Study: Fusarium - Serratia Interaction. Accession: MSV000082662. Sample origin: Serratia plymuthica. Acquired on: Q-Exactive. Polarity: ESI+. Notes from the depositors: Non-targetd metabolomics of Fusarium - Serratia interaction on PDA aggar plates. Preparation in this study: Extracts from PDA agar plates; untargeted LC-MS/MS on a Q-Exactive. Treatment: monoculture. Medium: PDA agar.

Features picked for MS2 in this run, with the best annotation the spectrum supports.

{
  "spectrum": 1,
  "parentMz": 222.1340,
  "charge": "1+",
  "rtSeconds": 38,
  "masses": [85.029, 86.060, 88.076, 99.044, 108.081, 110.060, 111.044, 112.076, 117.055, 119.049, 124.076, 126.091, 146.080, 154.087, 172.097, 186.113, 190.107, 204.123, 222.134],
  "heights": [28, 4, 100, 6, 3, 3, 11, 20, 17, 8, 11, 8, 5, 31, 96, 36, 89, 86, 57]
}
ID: Ion C9H20NO5+, likely [M+H]+ of C9H19NO5; structure open. Confidence 0.99.
Possible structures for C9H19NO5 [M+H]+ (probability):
- 2-(hydroxymethyl)-1-(2-methoxyethyl)piperidine-3,4,5-triol, COCCN1CC(O)C(O)C(O)C1CO (7%)
- COCCNCC1OC(CO)C(O)C1O (in silico) (5%)
- not listed (88%)
Peak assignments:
- 85.029 C4H5O2+
- 88.076 C4H10NO+
- 99.044 C5H7O2+
- 111.044 C6H7O2+
- 112.076 C6H10NO+
- 117.055 C5H9O3+
- 119.049 C8H7O+
- 124.076 C7H10NO+ (loss of C2H10O4)
- 126.091 C7H12NO+ (loss of C2H8O4)
- 146.080 C6H12NO3+ (loss of C3H8O2)
- 154.087 C8H12NO2+ (loss of CH8O3)
- 172.097 C8H14NO3+ (loss of CH6O2)
- 186.113 C9H16NO3+ (loss of 2 H2O)
- 190.107 C8H16NO4+ (loss of CH4O)
- 204.123 C9H18NO4+ (loss of H2O)
- 222.134 precursor

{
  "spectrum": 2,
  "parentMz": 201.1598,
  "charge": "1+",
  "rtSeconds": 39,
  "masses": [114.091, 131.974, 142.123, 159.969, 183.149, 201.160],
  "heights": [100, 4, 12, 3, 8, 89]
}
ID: Ion C10H21N2O2+, likely [M+H]+ of C10H20N2O2; structure open. Confidence 0.94.
Peak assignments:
- 114.091 C6H12NO+ (loss of C4H9NO)
- 142.123 C8H16NO+ (loss of C2H5NO)
- 183.149 C10H19N2O+ (loss of H2O)
- 201.160 precursor

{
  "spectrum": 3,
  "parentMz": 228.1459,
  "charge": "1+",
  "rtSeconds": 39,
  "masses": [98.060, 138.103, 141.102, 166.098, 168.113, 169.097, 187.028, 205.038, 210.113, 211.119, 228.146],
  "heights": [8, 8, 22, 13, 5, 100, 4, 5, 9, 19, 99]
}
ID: Ion C9H18N5O2+, likely [M+H]+ of C9H17N5O2; structure open. Confidence 0.96.
Peak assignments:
- 98.060 C5H8NO+
- 138.103 C7H12N3+ (loss of C2H6N2O2)
- 141.102 C7H13N2O+ (loss of C2H5N3O)
- 166.098 C8H12N3O+ (loss of CH6N2O)
- 168.113 C8H14N3O+ (loss of CH4N2O)
- 169.097 C8H13N2O2+ (loss of CH5N3)
- 211.119 C9H15N4O2+ (loss of NH3)
- 228.146 precursor

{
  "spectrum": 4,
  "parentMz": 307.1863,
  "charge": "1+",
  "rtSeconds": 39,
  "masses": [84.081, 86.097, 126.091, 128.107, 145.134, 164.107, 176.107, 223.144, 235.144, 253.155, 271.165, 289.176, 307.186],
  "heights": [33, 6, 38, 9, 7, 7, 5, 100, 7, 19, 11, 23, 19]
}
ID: Ion C13H27N2O6+, likely [M+H]+ of C13H26N2O6; structure open. Confidence 1.00.
Possible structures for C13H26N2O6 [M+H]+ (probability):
- CC(=O)NCCCCCNCC(=O)C(O)C(O)C(O)CO (in silico) (18%)
- CC(=O)NCCCCCNCC1(O)OC(CO)C(O)C1O (in silico) (3%)
- not listed (79%)
Peak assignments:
- 84.081 C5H10N+
- 86.097 C5H12N+
- 126.091 C7H12NO+
- 128.107 C7H14NO+
- 145.134 C7H17N2O+
- 164.107 C10H14NO+
- 176.107 C11H14NO+
- 223.144 C12H19N2O2+ (loss of CH8O4)
- 235.144 C13H19N2O2+ (loss of H8O4)
- 253.155 C13H21N2O3+ (loss of 3 H2O)
- 271.165 C13H23N2O4+ (loss of 2 H2O)
- 289.176 C13H25N2O5+ (loss of H2O)
- 307.186 precursor

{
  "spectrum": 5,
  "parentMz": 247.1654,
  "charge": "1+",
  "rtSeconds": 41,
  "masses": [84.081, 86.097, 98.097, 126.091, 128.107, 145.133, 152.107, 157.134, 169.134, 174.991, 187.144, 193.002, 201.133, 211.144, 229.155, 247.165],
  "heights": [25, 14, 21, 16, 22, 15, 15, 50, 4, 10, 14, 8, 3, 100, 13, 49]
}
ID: Ion C11H23N2O4+, likely [M+H]+ of C11H22N2O4; structure open. Confidence 0.98.
Peak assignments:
- 84.081 C5H10N+
- 86.097 C5H12N+
- 98.097 C6H12N+
- 126.091 C7H12NO+
- 128.107 C7H14NO+
- 145.133 C7H17N2O+
- 152.107 C9H14NO+ (loss of C2H9NO3)
- 157.134 C8H17N2O+ (loss of C3H6O3)
- 169.134 C9H17N2O+ (loss of C2H6O3)
- 187.144 C9H19N2O2+ (loss of C2H4O2)
- 211.144 C11H19N2O2+ (loss of 2 H2O)
- 229.155 C11H21N2O3+ (loss of H2O)
- 247.165 precursor

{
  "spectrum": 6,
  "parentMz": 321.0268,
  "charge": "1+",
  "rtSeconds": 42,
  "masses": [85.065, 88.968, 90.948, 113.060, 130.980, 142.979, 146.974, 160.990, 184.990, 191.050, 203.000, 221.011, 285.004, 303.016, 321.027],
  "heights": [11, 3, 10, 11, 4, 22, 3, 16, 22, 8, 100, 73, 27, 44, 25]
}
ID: Precursor ion composition C8H11F2O11+; no structure assigned.
Peak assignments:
- 85.065 C5H9O+
- 142.979 C2HF2O5+
- 160.990 C2H3F2O6+
- 184.990 C4H3F2O6+
- 221.011 C4H7F2O8+
- 285.004 C8H7F2O9+ (loss of 2 H2O)
- 303.016 C8H9F2O10+ (loss of H2O)
- 321.027 precursor

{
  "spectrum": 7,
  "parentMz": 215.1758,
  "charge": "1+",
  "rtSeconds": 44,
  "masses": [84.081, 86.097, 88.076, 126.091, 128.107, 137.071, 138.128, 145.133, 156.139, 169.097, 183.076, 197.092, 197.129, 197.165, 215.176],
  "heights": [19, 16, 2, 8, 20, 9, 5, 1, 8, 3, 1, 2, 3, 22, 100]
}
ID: Ion C11H23N2O2+, likely [M+H]+ of C11H22N2O2; structure open. Class: Carboxylic acids and derivatives. Confidence 0.98.
Possible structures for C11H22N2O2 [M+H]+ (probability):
- CCCC(=O)NCCCCCNC(C)=O (in silico) (9%)
- CC(=O)NCCCCCNC(C)C(C)=O (in silico) (3%)
- not listed (88%)
Peak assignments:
- 84.081 C5H10N+
- 86.097 C5H12N+
- 88.076 C4H10NO+
- 126.091 C7H12NO+ (loss of C4H11NO)
- 128.107 C7H14NO+ (loss of C4H9NO)
- 138.128 C9H16N+ (loss of C2H7NO2)
- 145.133 C7H17N2O+ (loss of C4H6O)
- 156.139 C9H18NO+ (loss of C2H5NO)
- 197.165 C11H21N2O+ (loss of H2O)
- 215.176 precursor

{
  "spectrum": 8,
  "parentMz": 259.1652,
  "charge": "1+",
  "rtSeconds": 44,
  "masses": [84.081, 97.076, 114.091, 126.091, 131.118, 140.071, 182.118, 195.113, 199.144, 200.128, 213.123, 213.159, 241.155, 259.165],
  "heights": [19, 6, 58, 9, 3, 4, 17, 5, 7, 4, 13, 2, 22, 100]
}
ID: Ion C12H23N2O4+, likely [M+H]+ of C12H22N2O4; structure open. Confidence 0.95.
Possible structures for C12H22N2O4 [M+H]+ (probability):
- CC(=O)NCCCCNC(=O)CCCCC(=O)O (in silico) (15%)
- not listed (85%)
Peak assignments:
- 84.081 C5H10N+
- 97.076 C5H9N2+
- 114.091 C6H12NO+
- 126.091 C7H12NO+
- 131.118 C6H15N2O+
- 140.071 C7H10NO2+
- 182.118 C10H16NO2+ (loss of C2H7NO2)
- 195.113 C10H15N2O2+ (loss of C2H8O2)
- 199.144 C10H19N2O2+ (loss of C2H4O2)
- 200.128 C10H18NO3+ (loss of C2H5NO)
- 213.123 C10H17N2O3+ (loss of C2H6O)
- 241.155 C12H21N2O3+ (loss of H2O)
- 259.165 precursor
